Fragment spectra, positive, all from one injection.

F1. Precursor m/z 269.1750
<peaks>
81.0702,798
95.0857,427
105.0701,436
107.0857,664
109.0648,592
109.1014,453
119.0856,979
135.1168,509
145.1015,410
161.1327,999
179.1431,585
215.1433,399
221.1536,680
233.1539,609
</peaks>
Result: The ion is C15H25O4+. (p = 1.00). RT = 8.9 min.
Peak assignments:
81.0702 C6H9+
95.0857 C7H11+
105.0701 C8H9+
107.0857 C8H11+
109.0648 C7H9O+
109.1014 C8H13+
119.0856 C9H11+
135.1168 C10H15+
145.1015 C11H13+
161.1327 C12H17+
179.1431 C12H19O+ (C3H6O3 lost)
215.1433 C15H19O+ (3 H2O lost)
221.1536 C14H21O2+ (CH4O2 lost)
233.1539 C15H21O2+ (2 H2O lost)

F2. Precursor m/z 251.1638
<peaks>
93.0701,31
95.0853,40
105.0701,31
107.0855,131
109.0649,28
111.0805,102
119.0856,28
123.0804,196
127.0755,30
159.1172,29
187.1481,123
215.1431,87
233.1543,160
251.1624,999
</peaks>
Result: Formula C15H22O3, ion [M+H]+. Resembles 6,7-bis(hydroxymethyl)-4,9a-dimethyl-2,7,8,9-tetrahydro-1H-benzo[7]annulen-3-one (CC1=C2C=C(CO)C(CO)CCC2(C)CCC1=O) but not peak for peak; possibly an isomer. RT = 8.5 min.
Peak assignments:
93.0701 C7H9+
95.0853 C7H11+
105.0701 C8H9+
107.0855 C8H11+
109.0649 C7H9O+
111.0805 C7H11O+
119.0856 C9H11+
123.0804 C8H11O+
159.1172 C12H15+ (C3H8O3 lost)
187.1481 C14H19+ (CH2O2 + H2O lost)
215.1431 C15H19O+ (2 H2O lost)
233.1543 C15H21O2+ (H2O lost)
251.1624 C15H23O3+ (precursor)

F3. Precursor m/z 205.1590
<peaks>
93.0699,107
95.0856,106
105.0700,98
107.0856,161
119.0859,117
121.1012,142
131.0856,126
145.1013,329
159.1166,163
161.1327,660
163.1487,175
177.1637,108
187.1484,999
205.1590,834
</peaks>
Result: The ion is C14H21O+. (p = 1.00). RT = 9.9 min.
Peak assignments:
93.0699 C7H9+
95.0856 C7H11+
105.0700 C8H9+
107.0856 C8H11+ (C6H10O lost)
119.0859 C9H11+ (C5H10O lost)
121.1012 C9H13+ (C5H8O lost)
131.0856 C10H11+ (C4H10O lost)
145.1013 C11H13+ (C3H8O lost)
159.1166 C12H15+ (C2H6O lost)
161.1327 C12H17+ (C2H4O lost)
163.1487 C12H19+ (C2H2O lost)
177.1637 C13H21+ (CO lost)
187.1484 C14H19+ (H2O lost)
205.1590 C14H21O+ (precursor)

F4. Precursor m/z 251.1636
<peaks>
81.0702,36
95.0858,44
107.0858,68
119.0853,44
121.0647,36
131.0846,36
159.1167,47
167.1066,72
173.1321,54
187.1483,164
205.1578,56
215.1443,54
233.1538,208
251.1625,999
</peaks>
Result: No confident match or formula. RT = 8.6 min

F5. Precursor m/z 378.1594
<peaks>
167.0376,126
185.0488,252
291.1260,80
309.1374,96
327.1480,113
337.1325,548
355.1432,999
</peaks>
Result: Not annotated. RT = 9.4 min

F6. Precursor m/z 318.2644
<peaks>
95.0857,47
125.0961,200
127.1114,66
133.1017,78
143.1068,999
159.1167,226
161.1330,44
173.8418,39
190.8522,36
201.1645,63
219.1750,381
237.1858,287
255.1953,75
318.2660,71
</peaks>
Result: Tentative composition C17H36NO4+. (p = 0.70). RT = 8.6 min.
Peak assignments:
95.0857 C7H11+
125.0961 C8H13O+
127.1114 C8H15O+
133.1017 C10H13+
143.1068 C8H15O2+
159.1167 C12H15+
161.1330 C12H17+
201.1645 C15H21+
219.1750 C15H23O+ (C2H13NO3 lost)
237.1858 C15H25O2+ (C2H11NO2 lost)
255.1953 C15H27O3+ (C2H9NO lost)
318.2660 C17H36NO4+ (precursor)

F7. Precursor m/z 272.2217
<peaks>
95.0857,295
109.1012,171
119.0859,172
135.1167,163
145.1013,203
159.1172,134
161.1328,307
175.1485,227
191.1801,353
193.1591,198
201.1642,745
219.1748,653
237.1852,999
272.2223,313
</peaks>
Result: The ion is C15H30NO3+. (p = 1.00). RT = 9.3 min.
Peak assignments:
95.0857 C7H11+
109.1012 C8H13+
119.0859 C9H11+
135.1167 C10H15+
145.1013 C11H13+
159.1172 C12H15+
161.1328 C12H17+
175.1485 C13H19+ (C2H11NO3 lost)
191.1801 C14H23+ (CH7NO3 lost)
193.1591 C13H21O+ (C2H9NO2 lost)
201.1642 C15H21+ (H9NO3 lost)
219.1748 C15H23O+ (2 H2O + NH3 lost)
237.1852 C15H25O2+ (H2O + NH3 lost)
272.2223 C15H30NO3+ (precursor)

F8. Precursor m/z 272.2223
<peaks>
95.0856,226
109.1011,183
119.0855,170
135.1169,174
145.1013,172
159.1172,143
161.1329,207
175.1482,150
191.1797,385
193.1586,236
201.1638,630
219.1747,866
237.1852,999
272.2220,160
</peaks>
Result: C15H30NO3+; most likely C15H26O3 as [M+NH4]+. No structure assigned. (p = 0.98). RT = 9.4 min.
Peak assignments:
95.0856 C7H11+
109.1011 C8H13+
119.0855 C9H11+
135.1169 C10H15+
145.1013 C11H13+
159.1172 C12H15+
161.1329 C12H17+
175.1482 C13H19+ (C2H11NO3 lost)
191.1797 C14H23+ (CH7NO3 lost)
193.1586 C13H21O+ (C2H9NO2 lost)
201.1638 C15H21+ (H9NO3 lost)
219.1747 C15H23O+ (2 H2O + NH3 lost)
237.1852 C15H25O2+ (H2O + NH3 lost)
272.2220 C15H30NO3+ (precursor)

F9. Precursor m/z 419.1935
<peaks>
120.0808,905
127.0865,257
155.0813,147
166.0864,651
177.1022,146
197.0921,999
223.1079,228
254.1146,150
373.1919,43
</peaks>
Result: C20H27N4O6+; most likely C20H26N4O6 as [M+H]+. No structure assigned. (p = 0.96). RT = 7.6 min.
Peak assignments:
120.0808 C8H10N+
127.0865 C6H11N2O+
155.0813 C7H11N2O2+
166.0864 C9H12NO2+
177.1022 C10H13N2O+
197.0921 C9H13N2O3+
223.1079 C11H15N2O3+
254.1146 C11H16N3O4+

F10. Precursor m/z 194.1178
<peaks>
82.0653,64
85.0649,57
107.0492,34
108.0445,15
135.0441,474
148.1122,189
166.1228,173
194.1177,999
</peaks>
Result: C11H16NO2+; most likely C11H15NO2 as [M+H]+. No structure assigned. (p = 0.93). RT = 8.8 min.
Peak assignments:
82.0653 C5H8N+
85.0649 C5H9O+
107.0492 C7H7O+ (C4H9NO lost)
135.0441 C8H7O2+ (C3H9N lost)
148.1122 C10H14N+ (CH2O2 lost)
166.1228 C10H16NO+ (CO lost)
194.1177 C11H16NO2+ (precursor)
Chance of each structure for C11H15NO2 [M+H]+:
2-phenyl-2-(propylamino)acetic acid, CCCNC(C(=O)O)c1ccccc1, p=0.27
something else, p=0.73

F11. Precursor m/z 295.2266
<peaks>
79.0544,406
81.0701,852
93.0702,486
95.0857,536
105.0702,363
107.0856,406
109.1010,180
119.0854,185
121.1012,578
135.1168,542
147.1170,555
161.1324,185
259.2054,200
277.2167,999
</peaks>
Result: The ion is C18H31O3+. (p = 1.00). RT = 10.4 min.
Peak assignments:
79.0544 C6H7+
81.0701 C6H9+
93.0702 C7H9+
95.0857 C7H11+
105.0702 C8H9+
107.0856 C8H11+
109.1010 C8H13+
119.0854 C9H11+
121.1012 C9H13+
135.1168 C10H15+
147.1170 C11H15+
161.1324 C12H17+
259.2054 C18H27O+ (2 H2O lost)
277.2167 C18H29O2+ (H2O lost)

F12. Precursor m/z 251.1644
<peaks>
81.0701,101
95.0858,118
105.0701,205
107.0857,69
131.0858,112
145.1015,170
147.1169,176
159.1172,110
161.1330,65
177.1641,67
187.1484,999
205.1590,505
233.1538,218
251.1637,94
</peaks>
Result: C15H23O3+; most likely C15H22O3 as [M+H]+. No structure assigned. (p = 0.90). RT = 10.4 min.
Peak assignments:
81.0701 C6H9+
95.0858 C7H11+
105.0701 C8H9+
107.0857 C8H11+
131.0858 C10H11+
145.1015 C11H13+
147.1169 C11H15+
159.1172 C12H15+ (C3H8O3 lost)
161.1330 C12H17+ (C3H6O3 lost)
177.1641 C13H21+ (C2H2O3 lost)
187.1484 C14H19+ (CH2O2 + H2O lost)
205.1590 C14H21O+ (CH2O2 lost)
233.1538 C15H21O2+ (H2O lost)
251.1637 C15H23O3+ (precursor)

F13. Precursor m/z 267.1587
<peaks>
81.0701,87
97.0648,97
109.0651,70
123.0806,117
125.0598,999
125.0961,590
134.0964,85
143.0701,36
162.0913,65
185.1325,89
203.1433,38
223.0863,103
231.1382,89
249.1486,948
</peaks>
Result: C15H23O4+; most likely C15H22O4 as [M+H]+. No structure assigned. (p = 0.85). RT = 7.6 min.
Peak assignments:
81.0701 C6H9+
97.0648 C6H9O+
109.0651 C7H9O+
123.0806 C8H11O+
125.0598 C7H9O2+
125.0961 C8H13O+
185.1325 C14H17+ (CH6O4 lost)
231.1382 C15H19O2+ (2 H2O lost)
249.1486 C15H21O3+ (H2O lost)

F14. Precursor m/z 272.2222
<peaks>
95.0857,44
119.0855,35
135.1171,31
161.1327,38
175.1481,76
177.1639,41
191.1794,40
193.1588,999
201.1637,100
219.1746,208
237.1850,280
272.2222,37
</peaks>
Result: The ion is C15H30NO3+. (p = 1.00). RT = 9.8 min.
Peak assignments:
95.0857 C7H11+
175.1481 C13H19+ (C2H11NO3 lost)
177.1639 C13H21+ (C2H9NO3 lost)
191.1794 C14H23+ (CH7NO3 lost)
193.1588 C13H21O+ (C2H9NO2 lost)
201.1637 C15H21+ (H9NO3 lost)
219.1746 C15H23O+ (2 H2O + NH3 lost)
237.1850 C15H25O2+ (H2O + NH3 lost)
272.2222 C15H30NO3+ (precursor)

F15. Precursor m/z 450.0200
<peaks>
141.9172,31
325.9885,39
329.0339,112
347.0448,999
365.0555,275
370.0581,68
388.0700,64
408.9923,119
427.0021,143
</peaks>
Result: No confident match or formula. RT = 9.9 min

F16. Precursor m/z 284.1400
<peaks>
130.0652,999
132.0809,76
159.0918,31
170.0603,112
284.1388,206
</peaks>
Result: Putatively cyclo(L-Trp-L-Pro) (C16H17N3O2, [M+H]+): O=C1NC(Cc2c[nH]c3ccccc23)C(=O)N2CCCC12. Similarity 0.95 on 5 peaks. RT = 7.5 min.
Peak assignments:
130.0652 C9H8N+ indolylmethyl (quinolinium)
132.0809 C9H10N+ (*Cc1c[nH]c2ccccc12)
159.0918 C10H11N2+ tryptophan immonium
170.0603 C11H8NO+
284.1388 C16H18N3O2+ (precursor)

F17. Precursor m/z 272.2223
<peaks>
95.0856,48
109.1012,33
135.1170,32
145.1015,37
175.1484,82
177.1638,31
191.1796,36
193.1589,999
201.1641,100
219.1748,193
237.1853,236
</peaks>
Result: The ion is C15H30NO3+. (p = 1.00). RT = 9.6 min.
Peak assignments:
95.0856 C7H11+
175.1484 C13H19+ (C2H11NO3 lost)
193.1589 C13H21O+ (C2H9NO2 lost)
201.1641 C15H21+ (H9NO3 lost)
219.1748 C15H23O+ (2 H2O + NH3 lost)
237.1853 C15H25O2+ (H2O + NH3 lost)

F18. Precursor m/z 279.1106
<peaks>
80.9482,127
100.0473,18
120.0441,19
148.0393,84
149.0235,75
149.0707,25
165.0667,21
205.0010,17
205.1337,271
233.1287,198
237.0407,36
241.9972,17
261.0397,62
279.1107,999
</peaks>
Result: No annotation. RT = 9.1 min

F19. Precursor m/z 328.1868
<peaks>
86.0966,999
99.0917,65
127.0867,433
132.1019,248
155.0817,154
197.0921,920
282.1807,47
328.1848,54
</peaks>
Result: C15H26N3O5+; most likely C15H25N3O5 as [M+H]+. No structure assigned. (p = 0.98). RT = 7.5 min.
Peak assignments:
86.0966 C5H12N+
99.0917 C5H11N2+
127.0867 C6H11N2O+
132.1019 C6H14NO2+
155.0817 C7H11N2O2+
197.0921 C9H13N2O3+
282.1807 C14H24N3O3+ (CH2O2 lost)
328.1848 C15H26N3O5+ (precursor)
Chance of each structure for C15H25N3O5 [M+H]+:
CC(C)CC(NC(=O)CC1N=C(O)C(C(C)C)N=C1O)C(=O)O (in silico), p=0.13
something else, p=0.87

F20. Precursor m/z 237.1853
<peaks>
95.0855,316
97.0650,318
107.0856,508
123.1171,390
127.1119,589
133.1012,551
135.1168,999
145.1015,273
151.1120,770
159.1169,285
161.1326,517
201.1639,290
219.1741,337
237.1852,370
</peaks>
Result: C15H25O2+; most likely C15H24O2 as [M+H]+. No structure assigned. (p = 0.93). RT = 8.3 min.
Peak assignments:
95.0855 C7H11+
97.0650 C6H9O+
107.0856 C8H11+
123.1171 C9H15+
127.1119 C8H15O+
133.1012 C10H13+
135.1168 C10H15+
151.1120 C10H15O+ (C5H10O lost)
159.1169 C12H15+ (C3H10O2 lost)
161.1326 C12H17+ (C3H8O2 lost)
201.1639 C15H21+ (2 H2O lost)
219.1741 C15H23O+ (H2O lost)
237.1852 C15H25O2+ (precursor)

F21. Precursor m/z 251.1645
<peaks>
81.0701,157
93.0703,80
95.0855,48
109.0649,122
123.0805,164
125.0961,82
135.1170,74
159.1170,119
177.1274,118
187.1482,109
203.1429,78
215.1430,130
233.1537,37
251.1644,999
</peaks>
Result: The ion is C15H23O3+. (p = 1.00). RT = 9.5 min.
Peak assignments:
81.0701 C6H9+
93.0703 C7H9+
95.0855 C7H11+
109.0649 C7H9O+
123.0805 C8H11O+
125.0961 C8H13O+
135.1170 C10H15+
159.1170 C12H15+ (C3H8O3 lost)
177.1274 C12H17O+ (C3H6O2 lost)
187.1482 C14H19+ (CH2O2 + H2O lost)
203.1429 C14H19O+ (CH4O2 lost)
215.1430 C15H19O+ (2 H2O lost)
233.1537 C15H21O2+ (H2O lost)
251.1644 C15H23O3+ (precursor)

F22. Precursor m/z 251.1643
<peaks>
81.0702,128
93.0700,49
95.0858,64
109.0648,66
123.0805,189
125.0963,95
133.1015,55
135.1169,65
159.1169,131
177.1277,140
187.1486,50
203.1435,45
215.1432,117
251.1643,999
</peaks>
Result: The ion is C15H23O3+. (p = 1.00). RT = 9.7 min.
Peak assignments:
81.0702 C6H9+
93.0700 C7H9+
95.0858 C7H11+
109.0648 C7H9O+
123.0805 C8H11O+
125.0963 C8H13O+
133.1015 C10H13+
135.1169 C10H15+
159.1169 C12H15+ (C3H8O3 lost)
177.1277 C12H17O+ (C3H6O2 lost)
187.1486 C14H19+ (CH2O2 + H2O lost)
203.1435 C14H19O+ (CH4O2 lost)
215.1432 C15H19O+ (2 H2O lost)
251.1643 C15H23O3+ (precursor)

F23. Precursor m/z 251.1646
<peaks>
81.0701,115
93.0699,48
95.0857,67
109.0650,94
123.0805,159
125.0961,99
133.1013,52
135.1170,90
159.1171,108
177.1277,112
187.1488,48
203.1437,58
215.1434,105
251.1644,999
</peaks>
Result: The ion is C15H23O3+. (p = 1.00). RT = 9.6 min.
Peak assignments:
81.0701 C6H9+
93.0699 C7H9+
95.0857 C7H11+
109.0650 C7H9O+
123.0805 C8H11O+
125.0961 C8H13O+
133.1013 C10H13+
135.1170 C10H15+
159.1171 C12H15+ (C3H8O3 lost)
177.1277 C12H17O+ (C3H6O2 lost)
187.1488 C14H19+ (CH2O2 + H2O lost)
203.1437 C14H19O+ (CH4O2 lost)
215.1434 C15H19O+ (2 H2O lost)
251.1644 C15H23O3+ (precursor)

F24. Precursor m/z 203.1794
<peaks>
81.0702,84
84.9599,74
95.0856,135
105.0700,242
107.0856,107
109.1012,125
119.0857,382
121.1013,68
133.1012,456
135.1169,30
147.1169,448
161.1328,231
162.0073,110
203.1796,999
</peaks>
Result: The ion is C15H23+. (p = 1.00). RT = 9.9 min.
Peak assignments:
81.0702 C6H9+
95.0856 C7H11+
105.0700 C8H9+ (C7H14 lost)
107.0856 C8H11+ (C7H12 lost)
109.1012 C8H13+ (C7H10 lost)
119.0857 C9H11+ (C6H12 lost)
121.1013 C9H13+ (C6H10 lost)
133.1012 C10H13+ (C5H10 lost)
135.1169 C10H15+ (C5H8 lost)
147.1169 C11H15+ (C4H8 lost)
161.1328 C12H17+ (C3H6 lost)
203.1796 C15H23+ (precursor)

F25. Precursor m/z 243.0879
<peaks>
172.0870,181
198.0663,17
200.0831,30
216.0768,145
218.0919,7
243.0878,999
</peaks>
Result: Neutral formula C12H10N4O2 ([M+H]+); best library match lumichrome, SMILES Cc1cc2nc3[nH]c(=O)[nH]c(=O)c3nc2cc1C. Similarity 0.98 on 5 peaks. RT = 8.1 min.
Peak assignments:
172.0870 C10H10N3+ (C2HNO2 lost)
198.0663 C11H8N3O+ (CH3NO lost)
216.0768 C11H10N3O2+ (HCN lost)
243.0878 C12H11N4O2+ (precursor)

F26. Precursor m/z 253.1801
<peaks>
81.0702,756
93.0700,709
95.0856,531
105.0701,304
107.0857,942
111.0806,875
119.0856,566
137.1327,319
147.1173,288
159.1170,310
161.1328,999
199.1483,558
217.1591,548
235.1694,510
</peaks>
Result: The ion is C15H25O3+. (p = 1.00). RT = 9.4 min.
Peak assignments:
81.0702 C6H9+
93.0700 C7H9+
95.0856 C7H11+
105.0701 C8H9+
107.0857 C8H11+
111.0806 C7H11O+
119.0856 C9H11+
137.1327 C10H17+
147.1173 C11H15+
159.1170 C12H15+ (C3H10O3 lost)
161.1328 C12H17+ (C3H8O3 lost)
199.1483 C15H19+ (3 H2O lost)
217.1591 C15H21O+ (2 H2O lost)
235.1694 C15H23O2+ (H2O lost)

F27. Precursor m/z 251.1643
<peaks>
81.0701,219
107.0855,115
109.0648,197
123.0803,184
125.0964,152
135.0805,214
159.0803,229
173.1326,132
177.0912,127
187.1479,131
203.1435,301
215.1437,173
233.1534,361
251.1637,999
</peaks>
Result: The ion is C15H23O3+. (p = 1.00). RT = 8.0 min.
Peak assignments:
81.0701 C6H9+
107.0855 C8H11+
109.0648 C7H9O+
123.0803 C8H11O+
125.0964 C8H13O+
135.0805 C9H11O+
173.1326 C13H17+ (C2H6O3 lost)
177.0912 C11H13O2+ (C4H10O lost)
187.1479 C14H19+ (CH2O2 + H2O lost)
203.1435 C14H19O+ (CH4O2 lost)
215.1437 C15H19O+ (2 H2O lost)
233.1534 C15H21O2+ (H2O lost)
251.1637 C15H23O3+ (precursor)

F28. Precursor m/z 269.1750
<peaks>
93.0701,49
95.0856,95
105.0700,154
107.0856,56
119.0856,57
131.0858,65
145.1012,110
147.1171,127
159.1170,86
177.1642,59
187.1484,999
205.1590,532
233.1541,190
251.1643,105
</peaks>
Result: C15H25O4+; most likely C15H24O4 as [M+H]+. No structure assigned. (p = 0.93). RT = 10.4 min.
Peak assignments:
93.0701 C7H9+
95.0856 C7H11+
105.0700 C8H9+
107.0856 C8H11+
119.0856 C9H11+
131.0858 C10H11+
145.1012 C11H13+
147.1171 C11H15+
159.1170 C12H15+
177.1642 C13H21+ (C2H4O4 lost)
187.1484 C14H19+ (CH6O4 lost)
205.1590 C14H21O+ (CH2O2 + H2O lost)
233.1541 C15H21O2+ (2 H2O lost)
251.1643 C15H23O3+ (H2O lost)

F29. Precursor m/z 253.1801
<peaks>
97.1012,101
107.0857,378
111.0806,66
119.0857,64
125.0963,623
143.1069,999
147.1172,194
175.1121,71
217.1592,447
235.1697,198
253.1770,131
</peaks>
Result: The ion is C15H25O3+. (p = 1.00). RT = 10.1 min.
Peak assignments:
97.1012 C7H13+
107.0857 C8H11+
111.0806 C7H11O+
119.0857 C9H11+
125.0963 C8H13O+
143.1069 C8H15O2+
147.1172 C11H15+
175.1121 C12H15O+ (C3H10O2 lost)
217.1592 C15H21O+ (2 H2O lost)
235.1697 C15H23O2+ (H2O lost)
253.1770 C15H25O3+ (precursor)

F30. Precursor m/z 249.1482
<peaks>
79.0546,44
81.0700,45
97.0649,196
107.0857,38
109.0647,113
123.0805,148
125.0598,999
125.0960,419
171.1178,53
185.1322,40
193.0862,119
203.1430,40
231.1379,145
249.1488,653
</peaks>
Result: The ion is C15H21O3+. Likely class: Organooxygen compounds. (p = 1.00). RT = 7.6 min.
Peak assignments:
79.0546 C6H7+
81.0700 C6H9+
97.0649 C6H9O+
109.0647 C7H9O+
123.0805 C8H11O+
125.0598 C7H9O2+
125.0960 C8H13O+
171.1178 C13H15+ (C2H6O3 lost)
185.1322 C14H17+ (CH2O2 + H2O lost)
193.0862 C11H13O3+ (C4H8 lost)
203.1430 C14H19O+ (CH2O2 lost)
231.1379 C15H19O2+ (H2O lost)
249.1488 C15H21O3+ (precursor)

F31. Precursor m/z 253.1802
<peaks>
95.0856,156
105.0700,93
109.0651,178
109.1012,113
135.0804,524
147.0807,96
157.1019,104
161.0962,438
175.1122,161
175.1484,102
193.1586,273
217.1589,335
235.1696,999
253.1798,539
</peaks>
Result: The ion is C15H25O3+. (p = 1.00). RT = 9.3 min.
Peak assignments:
95.0856 C7H11+
105.0700 C8H9+
109.0651 C7H9O+
109.1012 C8H13+
135.0804 C9H11O+
157.1019 C12H13+ (C3H12O3 lost)
175.1122 C12H15O+ (C3H10O2 lost)
175.1484 C13H19+ (C2H6O3 lost)
193.1586 C13H21O+ (C2H4O2 lost)
217.1589 C15H21O+ (2 H2O lost)
235.1696 C15H23O2+ (H2O lost)
253.1798 C15H25O3+ (precursor)

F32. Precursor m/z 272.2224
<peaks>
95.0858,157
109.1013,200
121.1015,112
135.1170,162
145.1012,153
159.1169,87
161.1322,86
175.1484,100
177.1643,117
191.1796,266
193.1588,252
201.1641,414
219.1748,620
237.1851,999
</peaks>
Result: C15H30NO3+; most likely C15H26O3 as [M+NH4]+. No structure assigned. (p = 0.98). RT = 9.5 min.
Peak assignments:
95.0858 C7H11+
109.1013 C8H13+
121.1015 C9H13+
135.1170 C10H15+
145.1012 C11H13+
159.1169 C12H15+
161.1322 C12H17+
175.1484 C13H19+ (C2H11NO3 lost)
177.1643 C13H21+ (C2H9NO3 lost)
191.1796 C14H23+ (CH7NO3 lost)
193.1588 C13H21O+ (C2H9NO2 lost)
201.1641 C15H21+ (H9NO3 lost)
219.1748 C15H23O+ (2 H2O + NH3 lost)
237.1851 C15H25O2+ (H2O + NH3 lost)

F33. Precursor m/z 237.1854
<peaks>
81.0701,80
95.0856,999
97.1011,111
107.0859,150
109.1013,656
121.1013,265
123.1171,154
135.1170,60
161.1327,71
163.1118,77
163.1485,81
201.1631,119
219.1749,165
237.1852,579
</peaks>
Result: The ion is C15H25O2+. (p = 1.00). RT = 8.7 min.
Peak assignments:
81.0701 C6H9+
95.0856 C7H11+
97.1011 C7H13+
107.0859 C8H11+
109.1013 C8H13+
121.1013 C9H13+
123.1171 C9H15+
135.1170 C10H15+
161.1327 C12H17+ (C3H8O2 lost)
163.1118 C11H15O+ (C4H10O lost)
163.1485 C12H19+ (C3H6O2 lost)
201.1631 C15H21+ (2 H2O lost)
219.1749 C15H23O+ (H2O lost)
237.1852 C15H25O2+ (precursor)

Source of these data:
Source: Fusarium culmorum
MS platform: Q-Exactive
Preparation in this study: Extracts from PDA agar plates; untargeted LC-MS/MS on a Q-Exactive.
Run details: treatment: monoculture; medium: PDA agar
Data set: Fusarium - Serratia Interaction
